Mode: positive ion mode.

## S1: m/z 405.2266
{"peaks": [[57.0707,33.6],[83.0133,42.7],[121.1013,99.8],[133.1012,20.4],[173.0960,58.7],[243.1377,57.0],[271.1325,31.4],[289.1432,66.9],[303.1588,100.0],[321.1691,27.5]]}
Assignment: The ion is C23H33O6+. Collision energy 27.5.
Peak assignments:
- 57.0707: C4H9+
- 83.0133: C4H3O2+
- 121.1013: C9H13+
- 133.1012: C10H13+
- 173.0960: C12H13O+
- 243.1377: C16H19O2+
- 271.1325: C17H19O3+
- 289.1432: C17H21O4+
- 303.1588: C18H23O4+
- 321.1691: C18H25O5+

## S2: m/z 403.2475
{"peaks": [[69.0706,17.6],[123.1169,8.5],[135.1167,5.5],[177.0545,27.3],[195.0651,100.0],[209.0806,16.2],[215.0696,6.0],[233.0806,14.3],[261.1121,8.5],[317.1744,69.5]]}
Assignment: Ion C24H35O5+, likely [M+H]+ of C24H34O5; structure open. Collision energy 27.5.
Peak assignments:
- 69.0706: C5H9+
- 123.1169: C9H15+
- 135.1167: C10H15+
- 177.0545: C10H9O3+
- 195.0651: C10H11O4+
- 209.0806: C11H13O4+
- 215.0696: C13H11O3+
- 233.0806: C13H13O4+
- 261.1121: C15H17O4+
- 317.1744: C19H25O4+

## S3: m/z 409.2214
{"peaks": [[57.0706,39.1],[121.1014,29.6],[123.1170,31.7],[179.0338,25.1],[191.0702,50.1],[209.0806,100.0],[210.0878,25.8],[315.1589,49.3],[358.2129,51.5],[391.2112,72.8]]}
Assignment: Ion C22H33O7+, likely [M+H]+ of C22H32O7; structure open. Collision energy 27.5.
Peak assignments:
- 57.0706: C4H9+
- 121.1014: C9H13+
- 123.1170: C9H15+
- 179.0338: C9H7O4+
- 191.0702: C11H11O3+
- 209.0806: C11H13O4+
- 315.1589: C19H23O4+
- 391.2112: C22H31O6+

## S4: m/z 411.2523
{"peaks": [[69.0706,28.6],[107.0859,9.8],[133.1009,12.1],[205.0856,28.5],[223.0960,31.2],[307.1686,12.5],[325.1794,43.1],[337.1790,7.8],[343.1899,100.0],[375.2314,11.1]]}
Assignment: Ion C26H35O4+, likely [M+H]+ of C26H34O4; structure open. Collision energy 27.5.
Peak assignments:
- 69.0706: C5H9+
- 107.0859: C8H11+
- 133.1009: C10H13+
- 205.0856: C12H13O3+
- 223.0960: C12H15O4+
- 307.1686: C21H23O2+
- 325.1794: C21H25O3+
- 337.1790: C22H25O3+
- 343.1899: C21H27O4+
- 375.2314: C26H31O2+

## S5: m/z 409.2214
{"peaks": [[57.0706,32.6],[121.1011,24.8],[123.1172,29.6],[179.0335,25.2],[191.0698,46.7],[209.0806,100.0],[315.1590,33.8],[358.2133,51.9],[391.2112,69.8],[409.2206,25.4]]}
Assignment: Ion C22H33O7+, likely [M+H]+ of C22H32O7; structure open. Collision energy 27.5.
Peak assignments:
- 57.0706: C4H9+
- 121.1011: C9H13+
- 123.1172: C9H15+
- 179.0335: C9H7O4+
- 191.0698: C11H11O3+
- 209.0806: C11H13O4+
- 315.1590: C19H23O4+
- 391.2112: C22H31O6+
- 409.2206: precursor

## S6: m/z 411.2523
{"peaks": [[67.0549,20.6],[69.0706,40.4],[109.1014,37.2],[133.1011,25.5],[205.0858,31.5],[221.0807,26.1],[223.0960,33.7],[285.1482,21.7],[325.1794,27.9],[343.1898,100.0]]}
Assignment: Ion C26H35O4+, likely [M+H]+ of C26H34O4; structure open. Collision energy 27.5.
Peak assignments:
- 67.0549: C5H7+
- 69.0706: C5H9+
- 109.1014: C8H13+
- 133.1011: C10H13+
- 205.0858: C12H13O3+
- 221.0807: C12H13O4+
- 223.0960: C12H15O4+
- 285.1482: C18H21O3+
- 325.1794: C21H25O3+
- 343.1898: C21H27O4+

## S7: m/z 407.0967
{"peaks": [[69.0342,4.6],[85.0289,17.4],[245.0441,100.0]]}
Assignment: Ion C19H19O10+, likely [M+H]+ of C19H18O10; structure open. Class: Benzopyrans. Collision energy 27.5.
Peak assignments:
- 69.0342: C4H5O+
- 85.0289: C4H5O2+
- 245.0441: C13H9O5+

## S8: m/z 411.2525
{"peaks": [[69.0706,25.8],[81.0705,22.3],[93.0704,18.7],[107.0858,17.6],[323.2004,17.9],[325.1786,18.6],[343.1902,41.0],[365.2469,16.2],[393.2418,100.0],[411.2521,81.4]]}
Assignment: The ion is C26H35O4+. Collision energy 27.5.
Peak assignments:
- 69.0706: C5H9+
- 81.0705: C6H9+
- 93.0704: C7H9+
- 107.0858: C8H11+
- 323.2004: C22H27O2+
- 343.1902: C21H27O4+
- 365.2469: C25H33O2+
- 393.2418: C26H33O3+
- 411.2521: precursor

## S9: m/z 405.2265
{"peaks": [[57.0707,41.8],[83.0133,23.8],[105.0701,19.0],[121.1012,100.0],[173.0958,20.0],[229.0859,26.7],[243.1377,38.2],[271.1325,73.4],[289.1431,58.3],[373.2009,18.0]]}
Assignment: Ion C23H33O6+, likely [M+H]+ of C23H32O6; structure open. Collision energy 27.5.
Peak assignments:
- 57.0707: C4H9+
- 83.0133: C4H3O2+
- 105.0701: C8H9+
- 121.1012: C9H13+
- 173.0958: C12H13O+
- 229.0859: C14H13O3+
- 243.1377: C16H19O2+
- 271.1325: C17H19O3+
- 289.1431: C17H21O4+
- 373.2009: C22H29O5+

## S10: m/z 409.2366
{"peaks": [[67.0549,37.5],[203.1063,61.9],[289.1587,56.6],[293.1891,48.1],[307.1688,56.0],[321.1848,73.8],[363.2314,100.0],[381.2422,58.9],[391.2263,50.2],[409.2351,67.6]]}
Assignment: No annotation. Collision energy 27.5.

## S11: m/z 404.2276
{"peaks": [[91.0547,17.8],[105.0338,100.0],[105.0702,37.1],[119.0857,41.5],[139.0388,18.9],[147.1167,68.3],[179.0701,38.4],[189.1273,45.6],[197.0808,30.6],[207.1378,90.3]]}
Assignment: Ion C19H34NO8+, likely [M+NH4]+ of C19H30O8; structure open. Collision energy 27.5.
Peak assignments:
- 91.0547: C7H7+
- 105.0338: C7H5O+
- 105.0702: C8H9+
- 119.0857: C9H11+
- 139.0388: C7H7O3+
- 147.1167: C11H15+
- 179.0701: C10H11O3+
- 189.1273: C13H17O+
- 197.0808: C10H13O4+
- 207.1378: C13H19O2+

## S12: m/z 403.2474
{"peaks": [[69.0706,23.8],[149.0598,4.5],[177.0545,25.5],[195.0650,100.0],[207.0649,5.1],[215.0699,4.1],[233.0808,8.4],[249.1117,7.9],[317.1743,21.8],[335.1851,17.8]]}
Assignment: Ion C24H35O5+, likely [M+H]+ of C24H34O5; structure open. Collision energy 27.5.
Peak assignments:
- 69.0706: C5H9+
- 149.0598: C9H9O2+
- 177.0545: C10H9O3+
- 195.0650: C10H11O4+
- 207.0649: C11H11O4+
- 215.0699: C13H11O3+
- 233.0808: C13H13O4+
- 249.1117: C14H17O4+
- 317.1743: C19H25O4+
- 335.1851: C19H27O5+

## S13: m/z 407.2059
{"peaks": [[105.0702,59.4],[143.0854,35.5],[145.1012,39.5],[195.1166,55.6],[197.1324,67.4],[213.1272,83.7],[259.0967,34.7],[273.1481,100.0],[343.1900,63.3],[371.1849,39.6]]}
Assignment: Ion C22H31O7+, likely [M+H]+ of C22H30O7; structure open. Collision energy 27.5.
Peak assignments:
- 105.0702: C8H9+
- 143.0854: C11H11+
- 145.1012: C11H13+
- 195.1166: C15H15+
- 197.1324: C15H17+
- 213.1272: C15H17O+
- 259.0967: C15H15O4+
- 273.1481: C17H21O3+
- 343.1900: C21H27O4+
- 371.1849: C22H27O5+

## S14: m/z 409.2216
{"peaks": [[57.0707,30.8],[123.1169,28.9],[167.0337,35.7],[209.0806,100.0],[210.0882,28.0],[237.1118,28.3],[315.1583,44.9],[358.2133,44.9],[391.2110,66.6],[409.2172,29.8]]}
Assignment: Ion C22H33O7+, likely [M+H]+ of C22H32O7; structure open. Collision energy 27.5.
Peak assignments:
- 57.0707: C4H9+
- 123.1169: C9H15+
- 167.0337: C8H7O4+
- 209.0806: C11H13O4+
- 210.0882: C11H14O4+•
- 237.1118: C13H17O4+
- 315.1583: C19H23O4+
- 391.2110: C22H31O6+

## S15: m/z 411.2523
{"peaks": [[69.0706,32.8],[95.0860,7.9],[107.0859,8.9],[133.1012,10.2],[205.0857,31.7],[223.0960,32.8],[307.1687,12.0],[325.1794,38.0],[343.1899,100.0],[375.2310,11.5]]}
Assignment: Ion C26H35O4+, likely [M+H]+ of C26H34O4; structure open. Collision energy 27.5.
Peak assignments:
- 69.0706: C5H9+
- 95.0860: C7H11+
- 107.0859: C8H11+
- 133.1012: C10H13+
- 205.0857: C12H13O3+
- 223.0960: C12H15O4+
- 307.1687: C21H23O2+
- 325.1794: C21H25O3+
- 343.1899: C21H27O4+
- 375.2310: C26H31O2+

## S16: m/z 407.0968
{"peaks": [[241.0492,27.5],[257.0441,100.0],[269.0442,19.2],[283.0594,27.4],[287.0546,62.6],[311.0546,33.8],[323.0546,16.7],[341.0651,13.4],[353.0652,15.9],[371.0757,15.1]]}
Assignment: Ion C19H19O10+, likely [M+H]+ of C19H18O10; structure open. Collision energy 27.5.
Peak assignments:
- 241.0492: C14H9O4+
- 257.0441: C14H9O5+
- 269.0442: C15H9O5+
- 283.0594: C16H11O5+
- 287.0546: C15H11O6+
- 311.0546: C17H11O6+
- 323.0546: C18H11O6+
- 341.0651: C18H13O7+
- 353.0652: C19H13O7+
- 371.0757: C19H15O8+

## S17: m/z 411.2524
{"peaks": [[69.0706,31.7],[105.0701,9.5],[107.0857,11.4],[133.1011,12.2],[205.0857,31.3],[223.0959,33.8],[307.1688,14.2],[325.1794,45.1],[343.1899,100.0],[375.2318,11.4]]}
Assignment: Ion C26H35O4+, likely [M+H]+ of C26H34O4; structure open. Collision energy 27.5.
Peak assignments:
- 69.0706: C5H9+
- 105.0701: C8H9+
- 107.0857: C8H11+
- 133.1011: C10H13+
- 205.0857: C12H13O3+
- 223.0959: C12H15O4+
- 307.1688: C21H23O2+
- 325.1794: C21H25O3+
- 343.1899: C21H27O4+
- 375.2318: C26H31O2+

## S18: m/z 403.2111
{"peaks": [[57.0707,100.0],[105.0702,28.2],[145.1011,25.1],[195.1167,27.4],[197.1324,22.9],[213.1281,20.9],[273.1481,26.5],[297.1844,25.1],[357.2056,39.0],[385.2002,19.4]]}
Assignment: The ion is C23H31O6+. Collision energy 27.5.
Peak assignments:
- 57.0707: C4H9+
- 105.0702: C8H9+
- 145.1011: C11H13+
- 195.1167: C15H15+
- 197.1324: C15H17+
- 213.1281: C15H17O+
- 273.1481: C17H21O3+
- 297.1844: C20H25O2+
- 357.2056: C22H29O4+
- 385.2002: C23H29O5+

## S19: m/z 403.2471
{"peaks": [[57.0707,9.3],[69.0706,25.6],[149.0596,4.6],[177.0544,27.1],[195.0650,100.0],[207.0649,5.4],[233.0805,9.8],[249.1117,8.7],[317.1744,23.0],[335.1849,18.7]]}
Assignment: Ion C24H35O5+, likely [M+H]+ of C24H34O5; structure open. Collision energy 27.5.
Peak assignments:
- 57.0707: C4H9+
- 69.0706: C5H9+
- 149.0596: C9H9O2+
- 177.0544: C10H9O3+
- 195.0650: C10H11O4+
- 207.0649: C11H11O4+
- 233.0805: C13H13O4+
- 249.1117: C14H17O4+
- 317.1744: C19H25O4+
- 335.1849: C19H27O5+

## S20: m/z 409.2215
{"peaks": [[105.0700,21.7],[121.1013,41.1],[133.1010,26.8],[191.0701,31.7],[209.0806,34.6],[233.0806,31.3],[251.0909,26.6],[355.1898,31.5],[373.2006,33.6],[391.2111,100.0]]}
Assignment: Ion C22H33O7+, likely [M+H]+ of C22H32O7; structure open. Collision energy 27.5.
Peak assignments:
- 105.0700: C8H9+
- 121.1013: C9H13+
- 133.1010: C10H13+
- 191.0701: C11H11O3+
- 209.0806: C11H13O4+
- 233.0806: C13H13O4+
- 251.0909: C13H15O5+
- 355.1898: C22H27O4+
- 373.2006: C22H29O5+
- 391.2111: C22H31O6+

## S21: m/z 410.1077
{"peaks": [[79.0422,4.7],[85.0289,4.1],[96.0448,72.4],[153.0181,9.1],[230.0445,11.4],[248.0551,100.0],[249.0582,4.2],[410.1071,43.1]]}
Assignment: Best ion formula, uncertain: C18H20NO10+. Collision energy 27.5.
Peak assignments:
- 85.0289: C4H5O2+
- 96.0448: C5H6NO+
- 153.0181: C7H5O4+
- 230.0445: C12H8NO4+
- 248.0551: C12H10NO5+
- 410.1071: precursor

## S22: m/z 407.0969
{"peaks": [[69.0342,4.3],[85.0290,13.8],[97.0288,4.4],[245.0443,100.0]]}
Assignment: Ion C19H19O10+, likely [M+H]+ of C19H18O10; structure open. Class: Benzopyrans. Collision energy 27.5.
Peak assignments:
- 69.0342: C4H5O+
- 85.0290: C4H5O2+
- 97.0288: C5H5O2+
- 245.0443: C13H9O5+

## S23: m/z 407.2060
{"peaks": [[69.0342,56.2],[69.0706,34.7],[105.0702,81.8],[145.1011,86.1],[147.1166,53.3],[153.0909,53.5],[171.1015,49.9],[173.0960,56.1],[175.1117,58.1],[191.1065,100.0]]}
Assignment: Ion C22H31O7+, likely [M+H]+ of C22H30O7; structure open. Collision energy 27.5.
Peak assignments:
- 69.0342: C4H5O+
- 69.0706: C5H9+
- 105.0702: C8H9+
- 145.1011: C11H13+
- 147.1166: C11H15+
- 153.0909: C9H13O2+
- 171.1015: C9H15O3+
- 173.0960: C12H13O+
- 175.1117: C12H15O+
- 191.1065: C12H15O2+

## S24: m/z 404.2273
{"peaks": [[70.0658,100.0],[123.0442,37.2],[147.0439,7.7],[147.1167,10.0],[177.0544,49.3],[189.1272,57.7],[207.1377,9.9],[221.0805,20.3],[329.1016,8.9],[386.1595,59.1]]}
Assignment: The ion is C19H34NO8+. Collision energy 27.5.
Peak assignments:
- 123.0442: C7H7O2+
- 147.0439: C9H7O2+
- 147.1167: C11H15+
- 177.0544: C10H9O3+
- 189.1272: C13H17O+
- 207.1377: C13H19O2+
- 221.0805: C12H13O4+

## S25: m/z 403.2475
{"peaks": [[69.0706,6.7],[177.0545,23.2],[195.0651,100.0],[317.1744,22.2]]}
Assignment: The ion is C24H35O5+. Collision energy 27.5.
Peak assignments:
- 69.0706: C5H9+
- 177.0545: C10H9O3+
- 195.0651: C10H11O4+
- 317.1744: C19H25O4+

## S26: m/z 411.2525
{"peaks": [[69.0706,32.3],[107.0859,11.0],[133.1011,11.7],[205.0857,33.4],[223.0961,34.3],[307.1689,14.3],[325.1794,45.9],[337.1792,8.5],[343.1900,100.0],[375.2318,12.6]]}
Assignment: Ion C26H35O4+, likely [M+H]+ of C26H34O4; structure open. Collision energy 27.5.
Peak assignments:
- 69.0706: C5H9+
- 107.0859: C8H11+
- 133.1011: C10H13+
- 205.0857: C12H13O3+
- 223.0961: C12H15O4+
- 307.1689: C21H23O2+
- 325.1794: C21H25O3+
- 337.1792: C22H25O3+
- 343.1900: C21H27O4+
- 375.2318: C26H31O2+

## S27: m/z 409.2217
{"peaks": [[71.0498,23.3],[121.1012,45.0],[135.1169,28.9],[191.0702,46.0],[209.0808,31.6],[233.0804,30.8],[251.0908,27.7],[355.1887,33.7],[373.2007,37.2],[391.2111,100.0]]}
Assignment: Ion C22H33O7+, likely [M+H]+ of C22H32O7; structure open. Collision energy 27.5.
Peak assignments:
- 71.0498: C4H7O+
- 121.1012: C9H13+
- 135.1169: C10H15+
- 191.0702: C11H11O3+
- 209.0808: C11H13O4+
- 233.0804: C13H13O4+
- 251.0908: C13H15O5+
- 373.2007: C22H29O5+
- 391.2111: C22H31O6+

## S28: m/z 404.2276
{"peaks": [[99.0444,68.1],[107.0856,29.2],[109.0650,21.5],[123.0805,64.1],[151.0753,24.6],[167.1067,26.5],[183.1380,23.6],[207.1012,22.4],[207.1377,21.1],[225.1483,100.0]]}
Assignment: Ion C19H34NO8+, likely [M+NH4]+ of C19H30O8; structure open. Collision energy 27.5.
Peak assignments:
- 99.0444: C5H7O2+
- 107.0856: C8H11+
- 109.0650: C7H9O+
- 123.0805: C8H11O+
- 151.0753: C9H11O2+
- 167.1067: C10H15O2+
- 183.1380: C11H19O2+
- 207.1012: C12H15O3+
- 207.1377: C13H19O2+
- 225.1483: C13H21O3+

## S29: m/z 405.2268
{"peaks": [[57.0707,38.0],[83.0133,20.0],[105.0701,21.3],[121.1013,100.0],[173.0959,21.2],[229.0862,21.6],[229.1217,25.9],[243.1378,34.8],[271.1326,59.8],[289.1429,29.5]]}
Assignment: Ion C23H33O6+, likely [M+H]+ of C23H32O6; structure open. Collision energy 27.5.
Peak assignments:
- 57.0707: C4H9+
- 83.0133: C4H3O2+
- 105.0701: C8H9+
- 121.1013: C9H13+
- 173.0959: C12H13O+
- 229.0862: C14H13O3+
- 229.1217: C15H17O2+
- 243.1378: C16H19O2+
- 271.1326: C17H19O3+
- 289.1429: C17H21O4+

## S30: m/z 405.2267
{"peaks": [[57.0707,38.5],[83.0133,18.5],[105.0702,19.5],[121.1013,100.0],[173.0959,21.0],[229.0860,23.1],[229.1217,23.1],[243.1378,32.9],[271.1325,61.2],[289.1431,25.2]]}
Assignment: Ion C23H33O6+, likely [M+H]+ of C23H32O6; structure open. Collision energy 27.5.
Peak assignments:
- 57.0707: C4H9+
- 83.0133: C4H3O2+
- 105.0702: C8H9+
- 121.1013: C9H13+
- 173.0959: C12H13O+
- 229.0860: C14H13O3+
- 229.1217: C15H17O2+
- 243.1378: C16H19O2+
- 271.1325: C17H19O3+
- 289.1431: C17H21O4+

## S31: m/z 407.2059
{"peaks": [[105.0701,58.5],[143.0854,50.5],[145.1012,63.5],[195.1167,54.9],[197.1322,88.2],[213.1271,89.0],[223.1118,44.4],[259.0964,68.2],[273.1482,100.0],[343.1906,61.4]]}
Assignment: Ion C22H31O7+, likely [M+H]+ of C22H30O7; structure open. Collision energy 27.5.
Peak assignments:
- 105.0701: C8H9+
- 143.0854: C11H11+
- 145.1012: C11H13+
- 195.1167: C15H15+
- 197.1322: C15H17+
- 213.1271: C15H17O+
- 223.1118: C16H15O+
- 259.0964: C15H15O4+
- 273.1482: C17H21O3+
- 343.1906: C21H27O4+

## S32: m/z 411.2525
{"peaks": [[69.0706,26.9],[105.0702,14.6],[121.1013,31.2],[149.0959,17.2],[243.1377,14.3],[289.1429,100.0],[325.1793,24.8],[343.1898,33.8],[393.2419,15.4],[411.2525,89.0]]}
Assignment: The ion is C26H35O4+. Collision energy 27.5.
Peak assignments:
- 69.0706: C5H9+
- 105.0702: C8H9+
- 121.1013: C9H13+
- 149.0959: C10H13O+
- 243.1377: C16H19O2+
- 289.1429: C17H21O4+
- 325.1793: C21H25O3+
- 343.1898: C21H27O4+
- 393.2419: C26H33O3+
- 411.2525: precursor

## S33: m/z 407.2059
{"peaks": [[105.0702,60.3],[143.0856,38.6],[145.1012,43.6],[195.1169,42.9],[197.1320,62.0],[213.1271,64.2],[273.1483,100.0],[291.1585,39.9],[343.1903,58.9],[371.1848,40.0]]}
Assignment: Ion C22H31O7+, likely [M+H]+ of C22H30O7; structure open. Collision energy 27.5.
Peak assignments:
- 105.0702: C8H9+
- 143.0856: C11H11+
- 145.1012: C11H13+
- 195.1169: C15H15+
- 197.1320: C15H17+
- 213.1271: C15H17O+
- 273.1483: C17H21O3+
- 291.1585: C17H23O4+
- 343.1903: C21H27O4+
- 371.1848: C22H27O5+

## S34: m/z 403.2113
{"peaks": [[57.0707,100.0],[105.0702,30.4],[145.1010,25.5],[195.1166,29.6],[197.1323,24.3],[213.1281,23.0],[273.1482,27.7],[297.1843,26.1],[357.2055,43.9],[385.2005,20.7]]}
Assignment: The ion is C23H31O6+. Collision energy 27.5.
Peak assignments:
- 57.0707: C4H9+
- 105.0702: C8H9+
- 145.1010: C11H13+
- 195.1166: C15H15+
- 197.1323: C15H17+
- 213.1281: C15H17O+
- 273.1482: C17H21O3+
- 297.1843: C20H25O2+
- 357.2055: C22H29O4+
- 385.2005: C23H29O5+

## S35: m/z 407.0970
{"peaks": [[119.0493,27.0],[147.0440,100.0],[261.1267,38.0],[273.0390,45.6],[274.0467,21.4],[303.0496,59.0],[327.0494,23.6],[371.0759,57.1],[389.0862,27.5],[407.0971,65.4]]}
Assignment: Ion C19H19O10+, likely [M+H]+ of C19H18O10; structure open. Collision energy 27.5.
Peak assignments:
- 119.0493: C8H7O+
- 147.0440: C9H7O2+
- 273.0390: C14H9O6+
- 274.0467: C14H10O6+•
- 303.0496: C15H11O7+
- 327.0494: C17H11O7+
- 371.0759: C19H15O8+
- 389.0862: C19H17O9+
- 407.0971: precursor

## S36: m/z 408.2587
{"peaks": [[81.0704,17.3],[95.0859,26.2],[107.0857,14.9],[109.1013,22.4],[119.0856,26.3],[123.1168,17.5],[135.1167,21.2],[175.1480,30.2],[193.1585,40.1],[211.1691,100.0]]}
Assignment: Ion C19H38NO8+, likely [M+NH4]+ of C19H34O8; structure open. Collision energy 27.5.
Peak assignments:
- 81.0704: C6H9+
- 95.0859: C7H11+
- 107.0857: C8H11+
- 109.1013: C8H13+
- 119.0856: C9H11+
- 123.1168: C9H15+
- 135.1167: C10H15+
- 175.1480: C13H19+
- 193.1585: C13H21O+
- 211.1691: C13H23O2+

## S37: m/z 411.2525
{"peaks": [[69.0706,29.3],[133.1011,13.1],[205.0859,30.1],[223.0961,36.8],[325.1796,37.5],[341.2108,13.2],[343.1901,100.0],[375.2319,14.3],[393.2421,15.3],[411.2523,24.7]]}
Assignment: The ion is C26H35O4+. Collision energy 27.5.
Peak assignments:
- 69.0706: C5H9+
- 133.1011: C10H13+
- 205.0859: C12H13O3+
- 223.0961: C12H15O4+
- 325.1796: C21H25O3+
- 341.2108: C22H29O3+
- 343.1901: C21H27O4+
- 375.2319: C26H31O2+
- 393.2421: C26H33O3+
- 411.2523: precursor

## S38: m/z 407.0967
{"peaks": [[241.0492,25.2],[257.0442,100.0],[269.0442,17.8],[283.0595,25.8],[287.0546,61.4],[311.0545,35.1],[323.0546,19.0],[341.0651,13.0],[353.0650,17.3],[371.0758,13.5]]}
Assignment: Ion C19H19O10+, likely [M+H]+ of C19H18O10; structure open. Collision energy 27.5.
Peak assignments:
- 241.0492: C14H9O4+
- 257.0442: C14H9O5+
- 269.0442: C15H9O5+
- 283.0595: C16H11O5+
- 287.0546: C15H11O6+
- 311.0545: C17H11O6+
- 323.0546: C18H11O6+
- 341.0651: C18H13O7+
- 353.0650: C19H13O7+
- 371.0758: C19H15O8+

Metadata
Study organism: Hypericum longistylum
Acquired on: Q Exactive
Project: Reference metabolome of Hypericum longistylum, several tissues, redundant spectra removed
